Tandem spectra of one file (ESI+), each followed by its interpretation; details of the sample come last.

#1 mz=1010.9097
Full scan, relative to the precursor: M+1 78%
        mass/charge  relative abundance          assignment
            81.0703                  29             C6H9+
            83.0859                  17            C6H11+
            95.0858                  35            C7H11+
            97.1014                  16            C7H13+
           107.9670                  23
           109.1013                  22            C8H13+
           121.1011                  19            C9H13+
           203.1792                  26           C15H23+
           269.2260                  17           C20H29+
           287.2365                  16          C20H31O+
           339.2892                  24         C21H39O3+
           425.3977                  16
           625.5173                  33
           627.5336                  19         C41H71O4+
           663.6274                  19         C43H83O4+
           687.6277                  55         C45H83O4+
           689.6434                 100         C45H85O4+
           711.6276                  34         C47H83O4+
Call: Lipid: TG 62:5 (C65H116O6, [M+NH4]+). Sum composition; the individual chains are not resolved. Elutes at 18.3 min. Energy setting: 25.

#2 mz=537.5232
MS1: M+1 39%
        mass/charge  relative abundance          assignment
            81.0703                   4
            83.0856                   4
            85.1016                 100            C6H13+
            95.0858                   5            C7H11+
            97.1012                   4            C7H13+
            99.1169                  20            C7H15+
           109.1013                   5            C8H13+
           113.1326                  10            C8H17+
           127.1479                   6            C9H19+
           141.1636                   3
           155.1793                   4           C11H23+
           239.2371                   6          C16H31O+
           297.2795                   4
           537.5239                  97 C35H69O3+ precursor
Call: Formula only (level 4): ion C35H69O3+; adduct uncertain. Elutes at 18.3 min. Energy setting: 25.

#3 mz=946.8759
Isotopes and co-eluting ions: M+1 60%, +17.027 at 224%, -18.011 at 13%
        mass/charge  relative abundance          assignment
            81.0703                  20             C6H9+
            83.0859                  17            C6H11+
            95.0858                  30            C7H11+
            97.1014                  18            C7H13+
           109.1014                  20            C8H13+
           135.1166                  15           C10H15+
           591.5350                  19         C38H71O4+
           605.5510                  15         C39H73O4+
           617.5489                  16         C40H73O4+
           619.5651                  27         C40H75O4+
           631.5654                  14         C41H75O4+
           633.5811                  24         C41H77O4+
           645.5811                  25         C42H77O4+
           647.5927                 100
           649.5936                  27
           661.6119                  27         C43H81O4+
           673.6124                  30         C44H81O4+
           675.6266                  27
Call: Lipid: TG 57:2 (C60H112O6, [M+NH4]+). Only the total of carbons and double bonds is known. Elutes at 18.3 min. Energy setting: 25.

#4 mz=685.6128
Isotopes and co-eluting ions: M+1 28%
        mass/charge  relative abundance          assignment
            79.0546                   2             C6H7+
            81.0703                  16             C6H9+
            83.0859                  10            C6H11+
            93.0702                   4             C7H9+
            95.0858                  20            C7H11+
            97.1015                  10            C7H13+
           107.0857                   4            C8H11+
           109.1013                  12            C8H13+
           111.1169                   4            C8H15+
           121.1012                   9            C9H13+
           123.1168                   6            C9H15+
           135.1166                   8           C10H15+
           137.1322                   3           C10H17+
           149.1323                   4           C11H17+
           247.2419                   2           C18H31+
           265.2521                   6          C18H33O+
           347.3303                   5          C24H43O+
           685.6111                 100 C45H81O4+ precursor
Call: C45H81O4+; most likely C45H82O5 as [M+H-H2O]+. No structure assigned. Class: Glycerolipids. (p = 0.94). Elutes at 18.3 min. Energy setting: 25.

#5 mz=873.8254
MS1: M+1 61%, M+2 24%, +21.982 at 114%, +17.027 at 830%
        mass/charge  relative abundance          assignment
            81.0702                  16             C6H9+
            83.0858                  29            C6H11+
            85.1015                 100            C6H13+
            95.0860                  20            C7H11+
            97.1014                  37            C7H13+
            99.1172                  21            C7H15+
           109.1012                  15            C8H13+
           111.1169                  21            C8H15+
           113.1327                  11            C8H17+
           184.0731                  11         C9H12O4+•
           537.5222                  36
           563.5377                  33
           565.5485                  16
           591.5699                  85         C39H75O3+
           603.5342                  20         C39H71O4+
           617.5877                  67         C41H77O3+
           631.5625                  16
           645.5582                  12
Call: Best ion formula, uncertain: C57H109O5+. Elutes at 18.3 min. Energy setting: 25.

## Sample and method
Source: Homo sapiens
MS platform: ABI Sciex 6600 TripleTOF
Material: Cultured cells
Genotype: circLARP2 knockout
Strain: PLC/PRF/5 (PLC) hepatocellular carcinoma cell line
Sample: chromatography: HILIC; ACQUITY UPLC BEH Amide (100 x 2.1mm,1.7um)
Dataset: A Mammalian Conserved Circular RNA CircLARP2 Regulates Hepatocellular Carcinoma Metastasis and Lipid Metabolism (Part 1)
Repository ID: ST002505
